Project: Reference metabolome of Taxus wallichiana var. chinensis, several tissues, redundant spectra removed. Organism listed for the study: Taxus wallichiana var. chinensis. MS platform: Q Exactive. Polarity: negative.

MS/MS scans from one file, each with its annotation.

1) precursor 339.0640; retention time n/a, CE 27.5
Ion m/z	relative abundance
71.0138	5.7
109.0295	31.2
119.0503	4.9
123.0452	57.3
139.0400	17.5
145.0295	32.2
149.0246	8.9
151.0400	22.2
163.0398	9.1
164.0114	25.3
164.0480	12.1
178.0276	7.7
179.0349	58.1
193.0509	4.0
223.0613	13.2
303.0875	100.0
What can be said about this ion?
Likely formula C16H16O6 ([M+Cl]-, ion C16H16ClO6-). (p = 0.99).
Peak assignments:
71.0138 C3H3O2-
109.0295 C6H5O2-
119.0503 C8H7O-
123.0452 C7H7O2-
139.0400 C7H7O3-
145.0295 C9H5O2-
149.0246 C8H5O3-
151.0400 C8H7O3-
163.0398 C9H7O3-
164.0480 C9H8O3-•
179.0349 C9H7O4-
193.0509 C10H9O4-
223.0613 C11H11O5-
303.0875 C16H15O6- (loss of HCl)
Candidates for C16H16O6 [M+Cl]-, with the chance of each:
COc1cc(O)c2c(c1)OC(c1ccc(O)c(O)c1)C(O)C2, p=0.19
not listed, p=0.81

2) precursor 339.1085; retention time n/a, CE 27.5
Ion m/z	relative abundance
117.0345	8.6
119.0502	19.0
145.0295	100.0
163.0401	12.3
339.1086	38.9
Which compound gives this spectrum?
Likely formula C16H20O8 ([M-H]-, ion C16H19O8-). Likely class: Cinnamic acids and derivatives. (p = 1.00).
Peak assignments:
117.0345 C8H5O-
119.0502 C8H7O-
145.0295 C9H5O2-
163.0401 C9H7O3-
339.1086 precursor
Candidates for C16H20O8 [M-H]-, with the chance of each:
COC1C(O)C(O)C(O)C(O)C1OC(=O)C=Cc1ccc(O)cc1, p=0.28
COC1OC(COC(=O)C=Cc2ccc(O)cc2)C(O)C(O)C1O, p=0.14
not listed, p=0.58

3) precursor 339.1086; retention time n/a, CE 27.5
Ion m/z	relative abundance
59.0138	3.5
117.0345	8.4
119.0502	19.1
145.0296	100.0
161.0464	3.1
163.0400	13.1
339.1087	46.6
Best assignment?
Likely formula C16H20O8 ([M-H]-, ion C16H19O8-). (p = 1.00).
Peak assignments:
117.0345 C8H5O-
119.0502 C8H7O-
145.0296 C9H5O2-
163.0400 C9H7O3-
339.1087 precursor
Candidates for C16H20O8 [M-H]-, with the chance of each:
COC1C(O)C(O)C(O)C(O)C1OC(=O)C=Cc1ccc(O)cc1, p=0.28
COC1OC(COC(=O)C=Cc2ccc(O)cc2)C(O)C(O)C1O, p=0.14
not listed, p=0.58
